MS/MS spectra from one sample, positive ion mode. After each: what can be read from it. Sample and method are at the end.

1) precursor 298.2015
[85.0286 44] [C4H5O2+]
[101.0234 52] [C4H5O3+ loss of C12H23NO]
[111.0805 44] [C7H11O+ loss of C9H17NO3]
[113.0962 88] [C7H13O+ loss of C9H15NO3]
[119.0856 38] [C9H11+ loss of C7H17NO4]
[123.0441 29] [C7H7O2+ loss of C9H21NO2]
[141.0910 38] [C8H13O2+ loss of C8H15NO2]
[161.0963 21] [C11H13O+ loss of C5H15NO3]
[165.0911 30] [C10H13O2+ loss of C6H15NO2]
[179.1068 72] [C11H15O2+ loss of C5H13NO2]
[207.1017 91]
[225.1123 100] [C12H17O4+ loss of C4H11N]
[235.1694 41] [C15H23O2+ loss of CH5NO2]
[263.1643 28] [C16H23O3+ loss of H2O + NH3]
Annotation: Ion formula C16H28NO4+; adduct and structure open. Observed at 9.0 min.

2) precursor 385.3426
[81.0699 4] [C6H9+]
[93.0700 5] [C7H9+]
[95.0855 6] [C7H11+]
[107.0856 6] [C8H11+]
[109.0650 4] [C7H9O+]
[116.0707 72] [C5H10NO2+]
[119.0853 5] [C9H11+]
[121.1011 4] [C9H13+]
[123.0806 4]
[145.1011 5] [C11H13+]
[214.1803 100] [C12H24NO2+ loss of C10H21NO]
[325.3211 6] [C20H41N2O+ loss of C2H4O2]
[367.1898 4]
[385.3423 48] [precursor]
Annotation: C22H45N2O3+; most likely C22H44N2O3 as [M+H]+. No structure assigned. Likely class: Organonitrogen compounds. Observed at 9.0 min.

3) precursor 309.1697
[161.0961 4] [C11H13O+ loss of C6H12O4]
[189.0910 3]
[191.1066 3]
[207.1016 7] [C12H15O3+ loss of C5H10O2]
[217.1587 3]
[225.1121 3]
[231.1380 4] [C15H19O2+ loss of C2H6O3]
[235.0965 4] [C13H15O4+ loss of C4H10O]
[245.1537 10] [C16H21O2+ loss of CH2O2 + H2O]
[249.1122 12] [C14H17O4+ loss of C3H8O]
[291.1591 81] [C17H23O4+ loss of H2O]
[309.1697 100] [precursor]
Annotation: C17H25O5+; most likely C17H24O5 as [M+H]+. No structure assigned. Observed at 9.0 min.

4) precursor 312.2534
[81.0701 7] [C6H9+]
[93.0700 6] [C7H9+]
[95.0492 25] [C6H7O+]
[95.0856 9] [C7H11+]
[107.0856 6] [C8H11+]
[109.1013 4]
[119.0856 3]
[121.1012 7] [C9H13+ loss of C9H21NO3]
[133.1012 4]
[135.1169 6] [C10H15+ loss of C8H19NO3]
[235.2058 8] [C16H27O+ loss of C2H7NO2]
[277.2165 100] [C18H29O2+ loss of H2O + NH3]
[294.2430 28] [C18H32NO2+ loss of H2O]
[295.2268 39] [C18H31O3+ loss of NH3]
Annotation: Ion formula C18H34NO3+; adduct and structure open. Observed at 9.1 min.

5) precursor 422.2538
[93.0700 9] [C7H9+]
[107.0492 6] [C7H7O+]
[109.0649 13] [C7H9O+]
[121.0649 7] [C8H9O+]
[131.0856 9] [C10H11+]
[133.1013 11] [C10H13+]
[149.0963 24] [C10H13O+]
[151.1119 50] [C10H15O+]
[159.0806 9] [C11H11O+]
[175.1119 8] [C12H15O+]
[177.0912 100] [C11H13O2+]
[193.1225 30] [C12H17O2+]
[195.1017 17] [C11H15O3+]
[387.2170 14] [C23H31O5+ loss of H2O + NH3]
Annotation: Ion formula C23H36NO6+; adduct and structure open. Observed at 9.1 min.

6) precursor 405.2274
[93.0700 18] [C7H9+]
[107.0855 12] [C8H11+]
[109.0650 20] [C7H9O+]
[121.0648 13] [C8H9O+]
[131.0856 13] [C10H11+]
[133.1013 22] [C10H13+]
[135.0805 15] [C9H11O+]
[149.0963 35] [C10H13O+]
[151.1119 62] [C10H15O+]
[159.0808 14] [C11H11O+]
[177.0912 100] [C11H13O2+]
[193.1225 33] [C12H17O2+]
[195.1016 22] [C11H15O3+]
[405.2299 17] [precursor]
Annotation: Ion formula C23H33O6+; adduct and structure open. Observed at 9.1 min.

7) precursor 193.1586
[81.0701 27] [C6H9+ loss of C7H12O]
[91.0542 16] [C7H7+ loss of C6H14O]
[93.0700 27] [C7H9+ loss of C6H12O]
[95.0856 46] [C7H11+ loss of C6H10O]
[105.0700 24] [C8H9+ loss of C5H12O]
[107.0856 20] [C8H11+ loss of C5H10O]
[109.1013 26] [C8H13+ loss of C5H8O]
[119.0856 37] [C9H11+ loss of C4H10O]
[133.1013 57] [C10H13+ loss of C3H8O]
[135.1169 16] [C10H15+ loss of C3H6O]
[147.1168 24] [C11H15+ loss of C2H6O]
[149.1326 18] [C11H17+ loss of C2H4O]
[175.1483 92] [C13H19+ loss of H2O]
[193.1588 100] [precursor]
Annotation: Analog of b-Caryophyllene oxide (C=C1CCC2OC2(C)CCC2C1CC2(C)C); mass difference -28.0313, -C2H4. 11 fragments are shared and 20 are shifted. Formula C13H20O, [M+H]+. The scaffold is a hypothesis. Observed at 9.2 min.

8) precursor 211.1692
[81.0701 47] [C6H9+ loss of C7H14O2]
[83.0857 30] [C6H11+ loss of C7H12O2]
[93.0700 27] [C7H9+ loss of C6H14O2]
[95.0856 100] [C7H11+ loss of C6H12O2]
[97.1013 25] [C7H13+ loss of C6H10O2]
[105.0700 21] [C8H9+ loss of C5H14O2]
[109.1013 59] [C8H13+ loss of C5H10O2]
[119.0857 36]
[133.1013 65] [C10H13+ loss of C3H10O2]
[147.1169 23] [C11H15+ loss of C2H8O2]
[151.1120 27] [C10H15O+ loss of C3H8O]
[175.1483 65] [C13H19+ loss of 2 H2O]
[193.1588 24] [C13H21O+ loss of H2O]
[211.1692 40] [precursor]
Annotation: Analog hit: 3-hydroxylauric acid | CCCCCCCCCC(O)CC(=O)O | [M+H-H2O]+ | delta +12.0000 | +C. 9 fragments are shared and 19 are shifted. Ion formula C13H23O2+. Treat the relationship as a lead only. Observed at 9.2 min.

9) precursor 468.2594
[93.0700 8] [C7H9+]
[107.0492 15] [C7H7O+]
[121.0649 11] [C8H9O+]
[123.0441 16] [C7H7O2+]
[125.0598 9] [C7H9O2+]
[133.1013 9] [C10H13+]
[139.0755 11] [C8H11O2+]
[147.1169 4] [C11H15+]
[149.0599 8] [C9H9O2+]
[151.1119 10] [C10H15O+]
[167.0704 100] [C9H11O3+]
[185.0810 9] [C9H13O4+]
[193.1224 36] [C12H17O2+]
[211.1330 8] [C12H19O3+]
Annotation: C24H38NO8+; most likely C24H34O8 as [M+NH4]+. No structure assigned. Observed at 9.2 min.

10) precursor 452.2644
[119.0856 8] [C9H11+]
[133.1013 8] [C10H13+]
[137.0598 10] [C8H9O2+]
[143.0857 7] [C11H11+]
[147.0806 26] [C10H11O+]
[151.0756 18] [C9H11O2+]
[151.1118 15] [C10H15O+]
[161.0963 14] [C11H13O+]
[165.0913 9] [C10H13O2+]
[179.1068 11] [C11H15O2+]
[189.0911 12] [C12H13O2+]
[207.1018 100] [C12H15O3+]
[211.1325 6] [C12H19O3+]
[225.1124 66] [C12H17O4+]
Annotation: C24H38NO7+; most likely C24H34O7 as [M+NH4]+. No structure assigned. Observed at 9.2 min.

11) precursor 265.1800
[145.1013 19] [C11H13+ loss of C5H12O3]
[159.1169 19] [C12H15+ loss of C4H10O3]
[163.1120 13] [C11H15O+ loss of C5H10O2]
[178.0991 11] [C11H14O2+•]
[179.1068 12] [C11H15O2+ loss of C5H10O]
[187.1120 12] [C13H15O+ loss of C3H10O2]
[189.1276 18] [C13H17O+ loss of C3H8O2]
[191.1068 12] [C12H15O2+ loss of C4H10O]
[201.1640 21] [C15H21+ loss of CH2O2 + H2O]
[211.1485 17] [C16H19+ loss of 3 H2O]
[219.1747 51] [C15H23O+ loss of CH2O2]
[229.1590 49] [C16H21O+ loss of 2 H2O]
[247.1696 100] [C16H23O2+ loss of H2O]
[265.1817 18] [precursor]
Annotation: C16H25O3+; most likely C16H24O3 as [M+H]+. No structure assigned. Observed at 9.3 min.

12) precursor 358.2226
[95.0857 21] [C7H11+]
[97.0650 25] [C6H9O+]
[109.1014 29] [C8H13+]
[137.0964 26] [C9H13O+]
[141.0914 31] [C8H13O2+]
[165.0913 89] [C10H13O2+ loss of C8H19NO4]
[179.1066 36] [C11H15O2+ loss of C7H17NO4]
[207.1017 87]
[211.1330 22] [C12H19O3+ loss of C6H13NO3]
[225.1124 100] [C12H17O4+ loss of C6H15NO2]
[267.1231 30]
[291.1594 40] [C17H23O4+ loss of CH9NO2]
[309.1699 76] [C17H25O5+ loss of CH7NO]
[323.1883 44]
Annotation: C18H32NO6+; most likely C18H28O6 as [M+NH4]+. No structure assigned. Observed at 9.3 min.

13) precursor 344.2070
[99.0442 40] [C5H7O2+]
[127.0754 5] [C7H11O2+]
[155.1068 5] [C9H15O2+ loss of C8H15NO4]
[183.1018 28] [C10H15O3+ loss of C7H15NO3]
[201.1123 100] [C10H17O4+ loss of C7H13NO2]
Annotation: Ion formula C17H30NO6+; adduct and structure open. Observed at 9.3 min.

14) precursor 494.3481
[86.0966 9]
[95.0858 7] [C7H11+]
[100.1123 7] [C6H14N+]
[104.1071 44]
[105.1106 12]
[107.0856 7] [C8H11+]
[109.1014 8] [C8H13+]
[119.0860 7] [C9H11+]
[133.1013 7] [C10H13+]
[184.0735 40]
[185.0771 18]
[186.0783 14]
[236.1494 15] [C10H22NO5+]
[494.3503 100] [precursor]
Annotation: [M+H]+ of LDGTS 18:4, C28H47NO6 (rule-based lipid annotation). Observed at 9.3 min.

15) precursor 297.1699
[81.0701 7] [C6H9+]
[93.0699 7] [C7H9+]
[95.0855 10] [C7H11+]
[107.0857 8] [C8H11+ loss of C8H14O5]
[109.1013 9] [C8H13+ loss of C8H12O5]
[119.0856 6] [C9H11+ loss of C7H14O5]
[121.1014 9] [C9H13+ loss of C7H12O5]
[139.0389 8] [C7H7O3+ loss of C9H18O2]
[195.1017 24] [C11H15O3+ loss of C5H10O2]
[197.1535 7] [C12H21O2+ loss of C4H4O3]
[209.1337 7]
[251.1642 56] [C15H23O3+ loss of CH2O2]
[279.1594 48] [C16H23O4+ loss of H2O]
[297.1696 100] [precursor]
Annotation: C16H25O5+; most likely C16H24O5 as [M+H]+. No structure assigned. Observed at 9.4 min.

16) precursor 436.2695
[79.0545 3]
[93.0700 4] [C7H9+]
[105.0699 3]
[107.0856 6] [C8H11+]
[121.0649 10] [C8H9O+]
[121.1012 4] [C9H13+]
[131.0856 59] [C10H11+]
[145.1013 13] [C11H13+]
[149.0963 22] [C10H13O+]
[153.0547 4]
[163.1119 11] [C11H15O+]
[165.0912 4]
[191.1068 28] [C12H15O2+]
[209.1174 100] [C12H17O3+]
Annotation: C24H38NO6+; most likely C24H34O6 as [M+NH4]+. No structure assigned. Observed at 9.4 min.

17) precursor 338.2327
[107.0857 33] [C8H11+]
[109.0652 32] [C7H9O+]
[109.1015 38] [C8H13+]
[133.1010 30] [C10H13+]
[275.1648 36] [C17H23O3+ loss of C2H9NO]
[275.2008 61] [C18H27O2+ loss of CH5NO2]
[277.1802 32] [C17H25O3+ loss of C2H7NO]
[285.1853 46] [C19H25O2+ loss of 2 H2O + NH3]
[289.1438 30]
[303.1594 37]
[303.1958 100] [C19H27O3+ loss of H2O + NH3]
[321.1699 60]
[321.2063 75] [C19H29O4+ loss of NH3]
[338.2365 30] [precursor]
Annotation: C19H32NO4+; most likely C19H28O4 as [M+NH4]+. No structure assigned. Observed at 9.4 min.

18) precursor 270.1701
[81.0702 9] [C6H9+ loss of C8H15NO4]
[85.0650 88] [C5H9O+ loss of C9H15NO3]
[109.0650 12] [C7H9O+ loss of C7H15NO3]
[127.0755 100] [C7H11O2+ loss of C7H13NO2]
[172.1335 4] [C9H18NO2+ loss of C5H6O2]
Annotation: Level 4: C14H24NO4+. Observed at 9.4 min.

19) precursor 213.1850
[81.0701 39] [C6H9+ loss of C7H16O2]
[83.0858 12] [C6H11+ loss of C7H14O2]
[93.0700 19] [C7H9+ loss of C6H16O2]
[95.0857 69] [C7H11+ loss of C6H14O2]
[97.1013 8] [C7H13+ loss of C6H12O2]
[99.0805 7] [C6H11O+ loss of C7H14O]
[107.0857 18] [C8H11+ loss of C5H14O2]
[109.1013 14] [C8H13+ loss of C5H12O2]
[121.1013 28]
[135.1169 21] [C10H15+ loss of C3H10O2]
[137.1328 8] [C10H17+ loss of C3H8O2]
[167.1068 9]
[177.1641 19] [C13H21+ loss of 2 H2O]
[213.1851 100] [precursor]
Annotation: C13H25O2+; most likely C13H24O2 as [M+H]+. No structure assigned. Observed at 9.4 min.

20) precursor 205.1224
[119.0856 4] [C9H11+ loss of C4H6O2]
[121.1014 4] [C9H13+ loss of C4H4O2]
[131.0857 11] [C10H11+ loss of C3H6O2]
[145.1014 12] [C11H13+ loss of C2H4O2]
[147.0804 4] [C10H11O+ loss of C3H6O]
[149.0237 4]
[149.0601 4] [C9H9O2+ loss of C4H8]
[149.0963 4] [C10H13O+ loss of C3H4O]
[159.1170 22] [C12H15+ loss of CH2O2]
[161.0962 4] [C11H13O+ loss of C2H4O]
[163.1119 11] [C11H15O+ loss of C2H2O]
[177.1276 4] [C12H17O+ loss of CO]
[187.1118 10] [C13H15O+ loss of H2O]
[205.1226 100] [precursor]
Annotation: Ion formula C13H17O2+; adduct and structure open. Observed at 9.5 min.

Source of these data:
Source given for the study: Ocean Environmental Samples
Instrument: Q Exactive
This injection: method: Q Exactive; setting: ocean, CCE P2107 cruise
Study: 220420 CCEP2107JA EnvMetabOrbi
